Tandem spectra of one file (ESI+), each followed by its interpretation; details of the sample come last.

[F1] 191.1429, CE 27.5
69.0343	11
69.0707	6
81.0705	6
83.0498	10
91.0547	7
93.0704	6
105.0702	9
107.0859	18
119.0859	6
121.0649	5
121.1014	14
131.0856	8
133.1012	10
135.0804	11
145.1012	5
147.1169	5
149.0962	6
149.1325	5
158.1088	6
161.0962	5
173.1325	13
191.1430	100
Ion formula C13H19O+; adduct and structure open. Estimated probability 1.00.
Peaks: m/z 69.0343 C4H5O+; m/z 69.0707 C5H9+; m/z 81.0705 C6H9+; m/z 83.0498 C5H7O+; m/z 91.0547 C7H7+; m/z 93.0704 C7H9+ (C6H10O lost); m/z 105.0702 C8H9+ (C5H10O lost); m/z 107.0859 C8H11+ (C5H8O lost); m/z 119.0859 C9H11+ (C4H8O lost); m/z 121.0649 C8H9O+ (C5H10 lost); m/z 121.1014 C9H13+ (C4H6O lost); m/z 131.0856 C10H11+ (C3H8O lost); m/z 133.1012 C10H13+ (C3H6O lost); m/z 135.0804 C9H11O+ (C4H8 lost); m/z 145.1012 C11H13+ (C2H6O lost); m/z 147.1169 C11H15+ (C2H4O lost); m/z 149.0962 C10H13O+ (C3H6 lost); m/z 149.1325 C11H17+ (C2H2O lost); m/z 158.1088 C12H14+•; m/z 161.0962 C11H13O+ (C2H6 lost); m/z 173.1325 C13H17+ (H2O lost); m/z 191.1430 C13H19O+ precursor

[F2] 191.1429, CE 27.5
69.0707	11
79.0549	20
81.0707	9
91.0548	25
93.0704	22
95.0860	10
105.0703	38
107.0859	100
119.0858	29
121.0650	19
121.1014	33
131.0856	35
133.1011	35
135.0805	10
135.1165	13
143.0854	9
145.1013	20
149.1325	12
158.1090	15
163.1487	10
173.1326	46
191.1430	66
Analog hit: Dihydrojasmonic Acid | CCCCCC1C(=O)CCC1CC(=O)O | [M+H-2H2O]+ | delta +14.0157 | +CH2. (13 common, 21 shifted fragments) Ion formula C13H19O+. Probably one more CH2 (methylated form or homolog); the site is not known. The scaffold is a hypothesis.
Peaks: m/z 69.0707 C5H9+; m/z 79.0549 C6H7+; m/z 81.0707 C6H9+; m/z 91.0548 C7H7+; m/z 93.0704 C7H9+ (C6H10O lost); m/z 95.0860 C7H11+ (C6H8O lost); m/z 105.0703 C8H9+ (C5H10O lost); m/z 107.0859 C8H11+ (C5H8O lost); m/z 119.0858 C9H11+ (C4H8O lost); m/z 121.0650 C8H9O+ (C5H10 lost); m/z 121.1014 C9H13+ (C4H6O lost); m/z 131.0856 C10H11+ (C3H8O lost); m/z 133.1011 C10H13+ (C3H6O lost); m/z 135.0805 C9H11O+ (C4H8 lost); m/z 135.1165 C10H15+ (C3H4O lost); m/z 143.0854 C11H11+ (C2H8O lost); m/z 145.1013 C11H13+ (C2H6O lost); m/z 149.1325 C11H17+ (C2H2O lost); m/z 158.1090 C12H14+•; m/z 163.1487 C12H19+ (CO lost); m/z 173.1326 C13H17+ (H2O lost); m/z 191.1430 C13H19O+ precursor

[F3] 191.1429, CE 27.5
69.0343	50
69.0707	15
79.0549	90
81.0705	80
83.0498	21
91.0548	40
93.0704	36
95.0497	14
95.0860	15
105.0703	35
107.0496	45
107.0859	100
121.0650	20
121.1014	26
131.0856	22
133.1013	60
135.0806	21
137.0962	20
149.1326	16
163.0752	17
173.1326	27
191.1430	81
Ion formula C13H19O+; adduct and structure open. Estimated probability 1.00.
Peaks: m/z 69.0343 C4H5O+; m/z 69.0707 C5H9+; m/z 79.0549 C6H7+; m/z 81.0705 C6H9+; m/z 83.0498 C5H7O+; m/z 91.0548 C7H7+; m/z 93.0704 C7H9+ (C6H10O lost); m/z 95.0497 C6H7O+ (C7H12 lost); m/z 95.0860 C7H11+ (C6H8O lost); m/z 105.0703 C8H9+ (C5H10O lost); m/z 107.0496 C7H7O+ (C6H12 lost); m/z 107.0859 C8H11+ (C5H8O lost); m/z 121.0650 C8H9O+ (C5H10 lost); m/z 121.1014 C9H13+ (C4H6O lost); m/z 131.0856 C10H11+ (C3H8O lost); m/z 133.1013 C10H13+ (C3H6O lost); m/z 135.0806 C9H11O+ (C4H8 lost); m/z 137.0962 C9H13O+ (C4H6 lost); m/z 149.1326 C11H17+ (C2H2O lost); m/z 173.1326 C13H17+ (H2O lost); m/z 191.1430 C13H19O+ precursor

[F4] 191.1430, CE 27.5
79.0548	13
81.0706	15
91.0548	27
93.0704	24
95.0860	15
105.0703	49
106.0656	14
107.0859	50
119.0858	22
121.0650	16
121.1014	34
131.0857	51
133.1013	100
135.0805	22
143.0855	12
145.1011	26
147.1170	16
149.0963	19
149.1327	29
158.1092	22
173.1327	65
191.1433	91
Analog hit: Dihydrojasmonic Acid | CCCCCC1C(=O)CCC1CC(=O)O | [M+H-2H2O]+ | delta +14.0157 | +CH2. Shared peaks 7, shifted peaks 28. Ion formula C13H19O+. Reads as one more CH2 (methylated form or homolog). Treat the relationship as a lead only.
Peaks: m/z 79.0548 C6H7+; m/z 81.0706 C6H9+; m/z 91.0548 C7H7+; m/z 93.0704 C7H9+ (C6H10O lost); m/z 95.0860 C7H11+ (C6H8O lost); m/z 105.0703 C8H9+ (C5H10O lost); m/z 107.0859 C8H11+ (C5H8O lost); m/z 119.0858 C9H11+ (C4H8O lost); m/z 121.0650 C8H9O+ (C5H10 lost); m/z 121.1014 C9H13+ (C4H6O lost); m/z 131.0857 C10H11+ (C3H8O lost); m/z 133.1013 C10H13+ (C3H6O lost); m/z 135.0805 C9H11O+ (C4H8 lost); m/z 143.0855 C11H11+ (C2H8O lost); m/z 145.1011 C11H13+ (C2H6O lost); m/z 147.1170 C11H15+ (C2H4O lost); m/z 149.0963 C10H13O+ (C3H6 lost); m/z 149.1327 C11H17+ (C2H2O lost); m/z 158.1092 C12H14+•; m/z 173.1327 C13H17+ (H2O lost); m/z 191.1433 C13H19O+ precursor

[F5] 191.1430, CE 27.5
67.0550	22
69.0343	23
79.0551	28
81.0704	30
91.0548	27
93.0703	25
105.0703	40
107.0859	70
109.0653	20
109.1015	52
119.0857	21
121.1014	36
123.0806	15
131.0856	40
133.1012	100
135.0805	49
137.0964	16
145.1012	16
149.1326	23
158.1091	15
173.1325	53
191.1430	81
Ion formula C13H19O+; adduct and structure open. Estimated probability 1.00.
Peaks: m/z 67.0550 C5H7+; m/z 69.0343 C4H5O+; m/z 79.0551 C6H7+; m/z 81.0704 C6H9+; m/z 91.0548 C7H7+; m/z 93.0703 C7H9+ (C6H10O lost); m/z 105.0703 C8H9+ (C5H10O lost); m/z 107.0859 C8H11+ (C5H8O lost); m/z 109.0653 C7H9O+ (C6H10 lost); m/z 109.1015 C8H13+ (C5H6O lost); m/z 119.0857 C9H11+ (C4H8O lost); m/z 121.1014 C9H13+ (C4H6O lost); m/z 123.0806 C8H11O+ (C5H8 lost); m/z 131.0856 C10H11+ (C3H8O lost); m/z 133.1012 C10H13+ (C3H6O lost); m/z 135.0805 C9H11O+ (C4H8 lost); m/z 137.0964 C9H13O+ (C4H6 lost); m/z 145.1012 C11H13+ (C2H6O lost); m/z 149.1326 C11H17+ (C2H2O lost); m/z 158.1091 C12H14+•; m/z 173.1325 C13H17+ (H2O lost); m/z 191.1430 C13H19O+ precursor

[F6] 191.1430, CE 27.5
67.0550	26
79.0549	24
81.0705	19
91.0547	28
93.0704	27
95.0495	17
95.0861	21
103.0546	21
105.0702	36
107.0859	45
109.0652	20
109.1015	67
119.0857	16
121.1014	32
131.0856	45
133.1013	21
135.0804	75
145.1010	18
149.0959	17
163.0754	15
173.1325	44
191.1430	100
Ion formula C13H19O+; adduct and structure open. Estimated probability 1.00.
Peaks: m/z 67.0550 C5H7+; m/z 79.0549 C6H7+; m/z 81.0705 C6H9+; m/z 91.0547 C7H7+; m/z 93.0704 C7H9+ (C6H10O lost); m/z 95.0495 C6H7O+ (C7H12 lost); m/z 95.0861 C7H11+ (C6H8O lost); m/z 103.0546 C8H7+ (C5H12O lost); m/z 105.0702 C8H9+ (C5H10O lost); m/z 107.0859 C8H11+ (C5H8O lost); m/z 109.0652 C7H9O+ (C6H10 lost); m/z 109.1015 C8H13+ (C5H6O lost); m/z 119.0857 C9H11+ (C4H8O lost); m/z 121.1014 C9H13+ (C4H6O lost); m/z 131.0856 C10H11+ (C3H8O lost); m/z 133.1013 C10H13+ (C3H6O lost); m/z 135.0804 C9H11O+ (C4H8 lost); m/z 145.1010 C11H13+ (C2H6O lost); m/z 149.0959 C10H13O+ (C3H6 lost); m/z 173.1325 C13H17+ (H2O lost); m/z 191.1430 C13H19O+ precursor
Ranked candidates for C13H18O [M+H]+: 23% 4-(2,6,6-trimethylcyclohex-2-en-1-ylidene)but-3-en-2-one, CC(=O)C=C=C1C(C)=CCCC1(C)C; 8% 4-(6,6-dimethyl-2-bicyclo[3.1.1]hept-2-enyl)but-3-en-2-one, CC(=O)C=CC1=CCC2CC1C2(C)C; 69% none of these

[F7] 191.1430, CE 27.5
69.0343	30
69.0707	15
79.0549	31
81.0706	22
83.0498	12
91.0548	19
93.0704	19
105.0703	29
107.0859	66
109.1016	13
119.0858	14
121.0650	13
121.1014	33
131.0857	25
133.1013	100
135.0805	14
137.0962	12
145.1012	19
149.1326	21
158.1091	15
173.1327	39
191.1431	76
Ion formula C13H19O+; adduct and structure open. Estimated probability 1.00.
Peaks: m/z 69.0343 C4H5O+; m/z 69.0707 C5H9+; m/z 79.0549 C6H7+; m/z 81.0706 C6H9+; m/z 83.0498 C5H7O+; m/z 91.0548 C7H7+; m/z 93.0704 C7H9+ (C6H10O lost); m/z 105.0703 C8H9+ (C5H10O lost); m/z 107.0859 C8H11+ (C5H8O lost); m/z 109.1016 C8H13+ (C5H6O lost); m/z 119.0858 C9H11+ (C4H8O lost); m/z 121.0650 C8H9O+ (C5H10 lost); m/z 121.1014 C9H13+ (C4H6O lost); m/z 131.0857 C10H11+ (C3H8O lost); m/z 133.1013 C10H13+ (C3H6O lost); m/z 135.0805 C9H11O+ (C4H8 lost); m/z 137.0962 C9H13O+ (C4H6 lost); m/z 145.1012 C11H13+ (C2H6O lost); m/z 149.1326 C11H17+ (C2H2O lost); m/z 158.1091 C12H14+•; m/z 173.1327 C13H17+ (H2O lost); m/z 191.1431 C13H19O+ precursor

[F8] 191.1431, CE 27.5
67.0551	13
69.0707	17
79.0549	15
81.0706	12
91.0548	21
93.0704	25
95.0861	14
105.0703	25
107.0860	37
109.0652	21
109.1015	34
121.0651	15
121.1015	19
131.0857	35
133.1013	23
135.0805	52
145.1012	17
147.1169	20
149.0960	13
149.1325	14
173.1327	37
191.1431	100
Ion formula C13H19O+; adduct and structure open. Estimated probability 1.00.
Peaks: m/z 67.0551 C5H7+; m/z 69.0707 C5H9+; m/z 79.0549 C6H7+; m/z 81.0706 C6H9+; m/z 91.0548 C7H7+; m/z 93.0704 C7H9+ (C6H10O lost); m/z 95.0861 C7H11+ (C6H8O lost); m/z 105.0703 C8H9+ (C5H10O lost); m/z 107.0860 C8H11+ (C5H8O lost); m/z 109.0652 C7H9O+ (C6H10 lost); m/z 109.1015 C8H13+ (C5H6O lost); m/z 121.0651 C8H9O+ (C5H10 lost); m/z 121.1015 C9H13+ (C4H6O lost); m/z 131.0857 C10H11+ (C3H8O lost); m/z 133.1013 C10H13+ (C3H6O lost); m/z 135.0805 C9H11O+ (C4H8 lost); m/z 145.1012 C11H13+ (C2H6O lost); m/z 147.1169 C11H15+ (C2H4O lost); m/z 149.0960 C10H13O+ (C3H6 lost); m/z 149.1325 C11H17+ (C2H2O lost); m/z 173.1327 C13H17+ (H2O lost); m/z 191.1431 C13H19O+ precursor
Ranked candidates for C13H18O [M+H]+: 23% 4-(2,6,6-trimethylcyclohex-2-en-1-ylidene)but-3-en-2-one, CC(=O)C=C=C1C(C)=CCCC1(C)C; 8% 4-(6,6-dimethyl-2-bicyclo[3.1.1]hept-2-enyl)but-3-en-2-one, CC(=O)C=CC1=CCC2CC1C2(C)C; 69% none of these

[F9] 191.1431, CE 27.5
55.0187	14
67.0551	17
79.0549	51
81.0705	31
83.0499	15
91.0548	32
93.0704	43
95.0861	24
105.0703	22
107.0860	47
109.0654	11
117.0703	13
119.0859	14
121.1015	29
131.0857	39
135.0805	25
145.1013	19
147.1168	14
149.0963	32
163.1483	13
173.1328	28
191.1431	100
Ion formula C13H19O+; adduct and structure open. Estimated probability 1.00.
Peaks: m/z 55.0187 C3H3O+; m/z 67.0551 C5H7+; m/z 79.0549 C6H7+; m/z 81.0705 C6H9+; m/z 83.0499 C5H7O+; m/z 91.0548 C7H7+; m/z 93.0704 C7H9+ (C6H10O lost); m/z 95.0861 C7H11+ (C6H8O lost); m/z 105.0703 C8H9+ (C5H10O lost); m/z 107.0860 C8H11+ (C5H8O lost); m/z 109.0654 C7H9O+ (C6H10 lost); m/z 117.0703 C9H9+ (C4H10O lost); m/z 119.0859 C9H11+ (C4H8O lost); m/z 121.1015 C9H13+ (C4H6O lost); m/z 131.0857 C10H11+ (C3H8O lost); m/z 135.0805 C9H11O+ (C4H8 lost); m/z 145.1013 C11H13+ (C2H6O lost); m/z 147.1168 C11H15+ (C2H4O lost); m/z 149.0963 C10H13O+ (C3H6 lost); m/z 163.1483 C12H19+ (CO lost); m/z 173.1328 C13H17+ (H2O lost); m/z 191.1431 C13H19O+ precursor

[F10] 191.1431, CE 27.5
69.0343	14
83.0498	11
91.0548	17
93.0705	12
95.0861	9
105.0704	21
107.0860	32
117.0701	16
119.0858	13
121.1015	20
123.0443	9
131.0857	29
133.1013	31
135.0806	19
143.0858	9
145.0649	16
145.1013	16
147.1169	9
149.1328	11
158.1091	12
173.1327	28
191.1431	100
Ion formula C13H19O+; adduct and structure open. Estimated probability 1.00.
Peaks: m/z 69.0343 C4H5O+; m/z 83.0498 C5H7O+; m/z 91.0548 C7H7+; m/z 93.0705 C7H9+ (C6H10O lost); m/z 95.0861 C7H11+ (C6H8O lost); m/z 105.0704 C8H9+ (C5H10O lost); m/z 107.0860 C8H11+ (C5H8O lost); m/z 117.0701 C9H9+ (C4H10O lost); m/z 119.0858 C9H11+ (C4H8O lost); m/z 121.1015 C9H13+ (C4H6O lost); m/z 131.0857 C10H11+ (C3H8O lost); m/z 133.1013 C10H13+ (C3H6O lost); m/z 135.0806 C9H11O+ (C4H8 lost); m/z 143.0858 C11H11+ (C2H8O lost); m/z 145.1013 C11H13+ (C2H6O lost); m/z 147.1169 C11H15+ (C2H4O lost); m/z 149.1328 C11H17+ (C2H2O lost); m/z 158.1091 C12H14+•; m/z 173.1327 C13H17+ (H2O lost); m/z 191.1431 C13H19O+ precursor

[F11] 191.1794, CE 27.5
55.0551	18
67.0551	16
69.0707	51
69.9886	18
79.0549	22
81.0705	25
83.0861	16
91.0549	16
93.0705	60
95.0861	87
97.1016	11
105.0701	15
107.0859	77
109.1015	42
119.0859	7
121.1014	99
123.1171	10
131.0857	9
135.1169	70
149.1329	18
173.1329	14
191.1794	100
Ion formula C14H23+; adduct and structure open. Estimated probability 1.00.
Peaks: m/z 55.0551 C4H7+; m/z 67.0551 C5H7+; m/z 69.0707 C5H9+; m/z 79.0549 C6H7+; m/z 81.0705 C6H9+; m/z 83.0861 C6H11+; m/z 91.0549 C7H7+; m/z 93.0705 C7H9+ (C7H14 lost); m/z 95.0861 C7H11+ (C7H12 lost); m/z 97.1016 C7H13+ (C7H10 lost); m/z 105.0701 C8H9+ (C6H14 lost); m/z 107.0859 C8H11+ (C6H12 lost); m/z 109.1015 C8H13+ (C6H10 lost); m/z 119.0859 C9H11+ (C5H12 lost); m/z 121.1014 C9H13+ (C5H10 lost); m/z 123.1171 C9H15+ (C5H8 lost); m/z 135.1169 C10H15+ (C4H8 lost); m/z 149.1329 C11H17+ (C3H6 lost); m/z 191.1794 C14H23+ precursor

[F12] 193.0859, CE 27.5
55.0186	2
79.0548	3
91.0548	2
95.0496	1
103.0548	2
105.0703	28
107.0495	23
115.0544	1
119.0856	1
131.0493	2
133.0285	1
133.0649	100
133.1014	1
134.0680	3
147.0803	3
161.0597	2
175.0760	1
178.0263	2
Ion formula C11H13O3+; adduct and structure open. Estimated probability 1.00.
Peaks: m/z 105.0703 C8H9+ (C3H4O3 lost); m/z 107.0495 C7H7O+ (C4H6O2 lost); m/z 133.0649 C9H9O+ (C2H4O2 lost)

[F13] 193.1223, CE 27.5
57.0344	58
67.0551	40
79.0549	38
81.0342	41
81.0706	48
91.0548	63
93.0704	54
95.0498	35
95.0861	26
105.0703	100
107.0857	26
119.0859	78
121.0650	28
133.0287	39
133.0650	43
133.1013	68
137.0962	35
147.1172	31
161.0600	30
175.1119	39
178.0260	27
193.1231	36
Ion formula C12H17O2+; adduct and structure open. Estimated probability 0.99.
Peaks: m/z 57.0344 C3H5O+; m/z 67.0551 C5H7+; m/z 79.0549 C6H7+; m/z 81.0342 C5H5O+; m/z 81.0706 C6H9+; m/z 91.0548 C7H7+; m/z 93.0704 C7H9+; m/z 95.0498 C6H7O+ (C6H10O lost); m/z 95.0861 C7H11+ (C5H6O2 lost); m/z 105.0703 C8H9+ (C4H8O2 lost); m/z 107.0857 C8H11+ (C4H6O2 lost); m/z 119.0859 C9H11+ (C3H6O2 lost); m/z 121.0650 C8H9O+ (C4H8O lost); m/z 133.0650 C9H9O+ (C3H8O lost); m/z 133.1013 C10H13+ (C2H4O2 lost); m/z 137.0962 C9H13O+ (C3H4O lost); m/z 147.1172 C11H15+ (CH2O2 lost); m/z 175.1119 C12H15O+ (H2O lost); m/z 193.1231 C12H17O2+ precursor

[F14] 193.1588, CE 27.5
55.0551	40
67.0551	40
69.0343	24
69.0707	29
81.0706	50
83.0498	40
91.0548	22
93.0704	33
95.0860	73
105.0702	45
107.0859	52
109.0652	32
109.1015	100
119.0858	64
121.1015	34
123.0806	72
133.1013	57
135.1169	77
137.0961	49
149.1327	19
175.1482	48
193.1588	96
Ion formula C13H21O+; adduct and structure open. Estimated probability 1.00.
Peaks: m/z 55.0551 C4H7+; m/z 67.0551 C5H7+; m/z 69.0343 C4H5O+; m/z 69.0707 C5H9+; m/z 81.0706 C6H9+; m/z 83.0498 C5H7O+; m/z 91.0548 C7H7+; m/z 93.0704 C7H9+; m/z 95.0860 C7H11+ (C6H10O lost); m/z 105.0702 C8H9+ (C5H12O lost); m/z 107.0859 C8H11+ (C5H10O lost); m/z 109.0652 C7H9O+ (C6H12 lost); m/z 109.1015 C8H13+ (C5H8O lost); m/z 119.0858 C9H11+ (C4H10O lost); m/z 121.1015 C9H13+ (C4H8O lost); m/z 123.0806 C8H11O+ (C5H10 lost); m/z 133.1013 C10H13+ (C3H8O lost); m/z 135.1169 C10H15+ (C3H6O lost); m/z 137.0961 C9H13O+ (C4H8 lost); m/z 149.1327 C11H17+ (C2H4O lost); m/z 175.1482 C13H19+ (H2O lost); m/z 193.1588 C13H21O+ precursor
Ranked candidates for C13H20O [M+H]+: 17% pseudoionone, CC(=O)C=CC=C(C)CCC=C(C)C; 9% Ionone, CC(=O)C=CC1C(C)=CCCC1(C)C; 3% 8-methyl-5-propan-2-ylnona-3,6,8-trien-2-one, C=C(C)C=CC(C=CC(C)=O)C(C)C; 71% none of these

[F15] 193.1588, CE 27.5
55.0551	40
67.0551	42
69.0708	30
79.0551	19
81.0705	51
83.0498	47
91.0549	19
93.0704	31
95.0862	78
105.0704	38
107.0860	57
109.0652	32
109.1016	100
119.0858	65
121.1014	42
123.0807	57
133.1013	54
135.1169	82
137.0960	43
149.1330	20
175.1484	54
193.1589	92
Ion formula C13H21O+; adduct and structure open. Estimated probability 1.00.
Peaks: m/z 55.0551 C4H7+; m/z 67.0551 C5H7+; m/z 69.0708 C5H9+; m/z 79.0551 C6H7+; m/z 81.0705 C6H9+; m/z 83.0498 C5H7O+; m/z 91.0549 C7H7+; m/z 93.0704 C7H9+; m/z 95.0862 C7H11+ (C6H10O lost); m/z 105.0704 C8H9+ (C5H12O lost); m/z 107.0860 C8H11+ (C5H10O lost); m/z 109.0652 C7H9O+ (C6H12 lost); m/z 109.1016 C8H13+ (C5H8O lost); m/z 119.0858 C9H11+ (C4H10O lost); m/z 121.1014 C9H13+ (C4H8O lost); m/z 123.0807 C8H11O+ (C5H10 lost); m/z 133.1013 C10H13+ (C3H8O lost); m/z 135.1169 C10H15+ (C3H6O lost); m/z 137.0960 C9H13O+ (C4H8 lost); m/z 149.1330 C11H17+ (C2H4O lost); m/z 175.1484 C13H19+ (H2O lost); m/z 193.1589 C13H21O+ precursor
Ranked candidates for C13H20O [M+H]+: 12% Ionone, CC(=O)C=CC1C(C)=CCCC1(C)C; 88% none of these

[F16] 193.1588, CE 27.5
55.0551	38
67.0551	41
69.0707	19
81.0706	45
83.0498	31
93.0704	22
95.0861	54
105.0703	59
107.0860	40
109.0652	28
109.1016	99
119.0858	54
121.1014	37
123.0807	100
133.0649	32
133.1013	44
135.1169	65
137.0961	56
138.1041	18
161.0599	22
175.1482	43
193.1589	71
Ion formula C13H21O+; adduct and structure open. Estimated probability 1.00.
Peaks: m/z 55.0551 C4H7+; m/z 67.0551 C5H7+; m/z 69.0707 C5H9+; m/z 81.0706 C6H9+; m/z 83.0498 C5H7O+; m/z 93.0704 C7H9+; m/z 95.0861 C7H11+ (C6H10O lost); m/z 105.0703 C8H9+ (C5H12O lost); m/z 107.0860 C8H11+ (C5H10O lost); m/z 109.0652 C7H9O+ (C6H12 lost); m/z 109.1016 C8H13+ (C5H8O lost); m/z 119.0858 C9H11+ (C4H10O lost); m/z 121.1014 C9H13+ (C4H8O lost); m/z 123.0807 C8H11O+ (C5H10 lost); m/z 133.1013 C10H13+ (C3H8O lost); m/z 135.1169 C10H15+ (C3H6O lost); m/z 137.0961 C9H13O+ (C4H8 lost); m/z 175.1482 C13H19+ (H2O lost); m/z 193.1589 C13H21O+ precursor
Ranked candidates for C13H20O [M+H]+: 17% pseudoionone, CC(=O)C=CC=C(C)CCC=C(C)C; 9% Ionone, CC(=O)C=CC1C(C)=CCCC1(C)C; 3% 8-methyl-5-propan-2-ylnona-3,6,8-trien-2-one, C=C(C)C=CC(C=CC(C)=O)C(C)C; 71% none of these

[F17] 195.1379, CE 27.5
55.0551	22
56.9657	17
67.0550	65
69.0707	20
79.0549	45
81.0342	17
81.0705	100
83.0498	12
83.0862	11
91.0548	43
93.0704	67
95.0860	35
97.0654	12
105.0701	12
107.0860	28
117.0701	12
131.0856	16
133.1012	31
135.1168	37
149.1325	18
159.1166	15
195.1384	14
Ion formula C12H19O2+; adduct and structure open. Estimated probability 1.00.
Peaks: m/z 55.0551 C4H7+; m/z 67.0550 C5H7+; m/z 69.0707 C5H9+; m/z 79.0549 C6H7+; m/z 81.0342 C5H5O+; m/z 81.0705 C6H9+; m/z 83.0498 C5H7O+; m/z 83.0862 C6H11+; m/z 91.0548 C7H7+; m/z 93.0704 C7H9+; m/z 95.0860 C7H11+; m/z 97.0654 C6H9O+ (C6H10O lost); m/z 105.0701 C8H9+ (C4H10O2 lost); m/z 107.0860 C8H11+ (C4H8O2 lost); m/z 117.0701 C9H9+ (C3H10O2 lost); m/z 131.0856 C10H11+ (C2H8O2 lost); m/z 133.1012 C10H13+ (C2H6O2 lost); m/z 135.1168 C10H15+ (C2H4O2 lost); m/z 149.1325 C11H17+ (CH2O2 lost); m/z 159.1166 C12H15+ (2 H2O lost); m/z 195.1384 C12H19O2+ precursor

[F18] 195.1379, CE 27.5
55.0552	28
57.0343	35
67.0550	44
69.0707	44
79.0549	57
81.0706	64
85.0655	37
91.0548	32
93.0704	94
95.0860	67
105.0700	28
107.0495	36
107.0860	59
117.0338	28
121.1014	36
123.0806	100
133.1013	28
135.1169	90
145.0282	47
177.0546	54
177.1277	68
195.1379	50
Ion formula C12H19O2+; adduct and structure open. Estimated probability 1.00.
Peaks: m/z 55.0552 C4H7+; m/z 57.0343 C3H5O+; m/z 67.0550 C5H7+; m/z 69.0707 C5H9+; m/z 79.0549 C6H7+; m/z 81.0706 C6H9+; m/z 85.0655 C5H9O+; m/z 91.0548 C7H7+; m/z 93.0704 C7H9+; m/z 95.0860 C7H11+; m/z 105.0700 C8H9+ (C4H10O2 lost); m/z 107.0495 C7H7O+ (C5H12O lost); m/z 107.0860 C8H11+ (C4H8O2 lost); m/z 121.1014 C9H13+ (C3H6O2 lost); m/z 123.0806 C8H11O+ (C4H8O lost); m/z 133.1013 C10H13+ (C2H6O2 lost); m/z 135.1169 C10H15+ (C2H4O2 lost); m/z 177.1277 C12H17O+ (H2O lost); m/z 195.1379 C12H19O2+ precursor

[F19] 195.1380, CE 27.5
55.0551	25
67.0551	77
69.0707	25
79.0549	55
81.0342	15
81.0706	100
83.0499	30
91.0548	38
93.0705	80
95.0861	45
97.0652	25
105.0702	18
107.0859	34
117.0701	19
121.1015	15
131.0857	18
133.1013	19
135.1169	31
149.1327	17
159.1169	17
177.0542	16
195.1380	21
Ion formula C12H19O2+; adduct and structure open. Estimated probability 1.00.
Peaks: m/z 55.0551 C4H7+; m/z 67.0551 C5H7+; m/z 69.0707 C5H9+; m/z 79.0549 C6H7+; m/z 81.0342 C5H5O+; m/z 81.0706 C6H9+; m/z 83.0499 C5H7O+; m/z 91.0548 C7H7+; m/z 93.0705 C7H9+; m/z 95.0861 C7H11+; m/z 97.0652 C6H9O+ (C6H10O lost); m/z 105.0702 C8H9+ (C4H10O2 lost); m/z 107.0859 C8H11+ (C4H8O2 lost); m/z 117.0701 C9H9+ (C3H10O2 lost); m/z 121.1015 C9H13+ (C3H6O2 lost); m/z 131.0857 C10H11+ (C2H8O2 lost); m/z 133.1013 C10H13+ (C2H6O2 lost); m/z 135.1169 C10H15+ (C2H4O2 lost); m/z 149.1327 C11H17+ (CH2O2 lost); m/z 159.1169 C12H15+ (2 H2O lost); m/z 195.1380 C12H19O2+ precursor

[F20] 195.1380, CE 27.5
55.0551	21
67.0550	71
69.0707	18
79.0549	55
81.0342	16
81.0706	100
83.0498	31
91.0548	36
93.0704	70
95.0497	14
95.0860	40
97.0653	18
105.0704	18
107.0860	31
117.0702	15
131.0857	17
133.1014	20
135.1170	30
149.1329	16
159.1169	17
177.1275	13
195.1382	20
Ion formula C12H19O2+; adduct and structure open. Estimated probability 1.00.
Peaks: m/z 55.0551 C4H7+; m/z 67.0550 C5H7+; m/z 69.0707 C5H9+; m/z 79.0549 C6H7+; m/z 81.0342 C5H5O+; m/z 81.0706 C6H9+; m/z 83.0498 C5H7O+; m/z 91.0548 C7H7+; m/z 93.0704 C7H9+; m/z 95.0497 C6H7O+; m/z 95.0860 C7H11+; m/z 97.0653 C6H9O+ (C6H10O lost); m/z 105.0704 C8H9+ (C4H10O2 lost); m/z 107.0860 C8H11+ (C4H8O2 lost); m/z 117.0702 C9H9+ (C3H10O2 lost); m/z 131.0857 C10H11+ (C2H8O2 lost); m/z 133.1014 C10H13+ (C2H6O2 lost); m/z 135.1170 C10H15+ (C2H4O2 lost); m/z 149.1329 C11H17+ (CH2O2 lost); m/z 159.1169 C12H15+ (2 H2O lost); m/z 177.1275 C12H17O+ (H2O lost); m/z 195.1382 C12H19O2+ precursor

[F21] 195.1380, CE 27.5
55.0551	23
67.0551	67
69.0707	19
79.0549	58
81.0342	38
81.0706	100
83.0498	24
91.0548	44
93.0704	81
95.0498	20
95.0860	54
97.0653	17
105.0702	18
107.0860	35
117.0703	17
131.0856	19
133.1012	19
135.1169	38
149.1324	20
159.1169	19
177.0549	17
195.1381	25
Ion formula C12H19O2+; adduct and structure open. Estimated probability 1.00.
Peaks: m/z 55.0551 C4H7+; m/z 67.0551 C5H7+; m/z 69.0707 C5H9+; m/z 79.0549 C6H7+; m/z 81.0342 C5H5O+; m/z 81.0706 C6H9+; m/z 83.0498 C5H7O+; m/z 91.0548 C7H7+; m/z 93.0704 C7H9+; m/z 95.0498 C6H7O+; m/z 95.0860 C7H11+; m/z 97.0653 C6H9O+ (C6H10O lost); m/z 105.0702 C8H9+ (C4H10O2 lost); m/z 107.0860 C8H11+ (C4H8O2 lost); m/z 117.0703 C9H9+ (C3H10O2 lost); m/z 131.0856 C10H11+ (C2H8O2 lost); m/z 133.1012 C10H13+ (C2H6O2 lost); m/z 135.1169 C10H15+ (C2H4O2 lost); m/z 149.1324 C11H17+ (CH2O2 lost); m/z 159.1169 C12H15+ (2 H2O lost); m/z 195.1381 C12H19O2+ precursor

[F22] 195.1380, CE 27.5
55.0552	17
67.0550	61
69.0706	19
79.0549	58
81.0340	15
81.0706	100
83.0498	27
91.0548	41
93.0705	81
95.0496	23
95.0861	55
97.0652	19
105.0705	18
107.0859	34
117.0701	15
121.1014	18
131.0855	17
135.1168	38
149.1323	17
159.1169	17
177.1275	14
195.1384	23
Ion formula C12H19O2+; adduct and structure open. Estimated probability 1.00.
Peaks: m/z 55.0552 C4H7+; m/z 67.0550 C5H7+; m/z 69.0706 C5H9+; m/z 79.0549 C6H7+; m/z 81.0340 C5H5O+; m/z 81.0706 C6H9+; m/z 83.0498 C5H7O+; m/z 91.0548 C7H7+; m/z 93.0705 C7H9+; m/z 95.0496 C6H7O+; m/z 95.0861 C7H11+; m/z 97.0652 C6H9O+ (C6H10O lost); m/z 105.0705 C8H9+ (C4H10O2 lost); m/z 107.0859 C8H11+ (C4H8O2 lost); m/z 117.0701 C9H9+ (C3H10O2 lost); m/z 121.1014 C9H13+ (C3H6O2 lost); m/z 131.0855 C10H11+ (C2H8O2 lost); m/z 135.1168 C10H15+ (C2H4O2 lost); m/z 149.1323 C11H17+ (CH2O2 lost); m/z 159.1169 C12H15+ (2 H2O lost); m/z 177.1275 C12H17O+ (H2O lost); m/z 195.1384 C12H19O2+ precursor

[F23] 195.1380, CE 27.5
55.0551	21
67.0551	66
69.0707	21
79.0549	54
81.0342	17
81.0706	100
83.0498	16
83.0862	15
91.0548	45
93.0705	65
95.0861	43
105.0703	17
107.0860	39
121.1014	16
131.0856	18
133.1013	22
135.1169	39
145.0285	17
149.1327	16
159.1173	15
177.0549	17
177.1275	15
Ion formula C12H19O2+; adduct and structure open. Estimated probability 1.00.
Peaks: m/z 55.0551 C4H7+; m/z 67.0551 C5H7+; m/z 69.0707 C5H9+; m/z 79.0549 C6H7+; m/z 81.0342 C5H5O+; m/z 81.0706 C6H9+; m/z 83.0498 C5H7O+; m/z 83.0862 C6H11+; m/z 91.0548 C7H7+; m/z 93.0705 C7H9+; m/z 95.0861 C7H11+; m/z 105.0703 C8H9+ (C4H10O2 lost); m/z 107.0860 C8H11+ (C4H8O2 lost); m/z 121.1014 C9H13+ (C3H6O2 lost); m/z 131.0856 C10H11+ (C2H8O2 lost); m/z 133.1013 C10H13+ (C2H6O2 lost); m/z 135.1169 C10H15+ (C2H4O2 lost); m/z 149.1327 C11H17+ (CH2O2 lost); m/z 159.1173 C12H15+ (2 H2O lost); m/z 177.1275 C12H17O+ (H2O lost)

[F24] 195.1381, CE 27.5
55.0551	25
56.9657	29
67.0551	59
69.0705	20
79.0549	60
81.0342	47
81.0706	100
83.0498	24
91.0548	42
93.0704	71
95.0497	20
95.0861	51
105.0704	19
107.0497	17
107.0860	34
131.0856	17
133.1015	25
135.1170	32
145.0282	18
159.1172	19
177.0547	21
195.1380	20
Ion formula C12H19O2+; adduct and structure open. Estimated probability 1.00.
Peaks: m/z 55.0551 C4H7+; m/z 67.0551 C5H7+; m/z 69.0705 C5H9+; m/z 79.0549 C6H7+; m/z 81.0342 C5H5O+; m/z 81.0706 C6H9+; m/z 83.0498 C5H7O+; m/z 91.0548 C7H7+; m/z 93.0704 C7H9+; m/z 95.0497 C6H7O+; m/z 95.0861 C7H11+; m/z 105.0704 C8H9+ (C4H10O2 lost); m/z 107.0497 C7H7O+ (C5H12O lost); m/z 107.0860 C8H11+ (C4H8O2 lost); m/z 131.0856 C10H11+ (C2H8O2 lost); m/z 133.1015 C10H13+ (C2H6O2 lost); m/z 135.1170 C10H15+ (C2H4O2 lost); m/z 159.1172 C12H15+ (2 H2O lost); m/z 195.1380 C12H19O2+ precursor

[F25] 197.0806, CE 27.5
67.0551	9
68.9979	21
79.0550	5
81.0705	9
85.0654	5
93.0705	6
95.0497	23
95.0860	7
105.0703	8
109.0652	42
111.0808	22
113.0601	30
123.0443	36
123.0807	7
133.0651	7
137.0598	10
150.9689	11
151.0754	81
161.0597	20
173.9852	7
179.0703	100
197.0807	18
C10H13O4+; most likely C10H12O4 as [M+H]+. No structure assigned. Estimated probability 0.92.
Peaks: m/z 67.0551 C5H7+; m/z 68.9979 C3HO2+; m/z 79.0550 C6H7+; m/z 81.0705 C6H9+; m/z 85.0654 C5H9O+; m/z 93.0705 C7H9+; m/z 95.0497 C6H7O+; m/z 95.0860 C7H11+; m/z 105.0703 C8H9+ (C2H4O4 lost); m/z 109.0652 C7H9O+ (C3H4O3 lost); m/z 111.0808 C7H11O+ (C3H2O3 lost); m/z 113.0601 C6H9O2+ (C4H4O2 lost); m/z 123.0443 C7H7O2+ (C3H6O2 lost); m/z 123.0807 C8H11O+ (C2H2O3 lost); m/z 133.0651 C9H9O+ (CH2O2 + H2O lost); m/z 137.0598 C8H9O2+ (C2H4O2 lost); m/z 151.0754 C9H11O2+ (CH2O2 lost); m/z 161.0597 C10H9O2+ (2 H2O lost); m/z 179.0703 C10H11O3+ (H2O lost); m/z 197.0807 C10H13O4+ precursor

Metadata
Species named by the depositors: Indigofera bungeana
Instrument: Q Exactive
Dataset: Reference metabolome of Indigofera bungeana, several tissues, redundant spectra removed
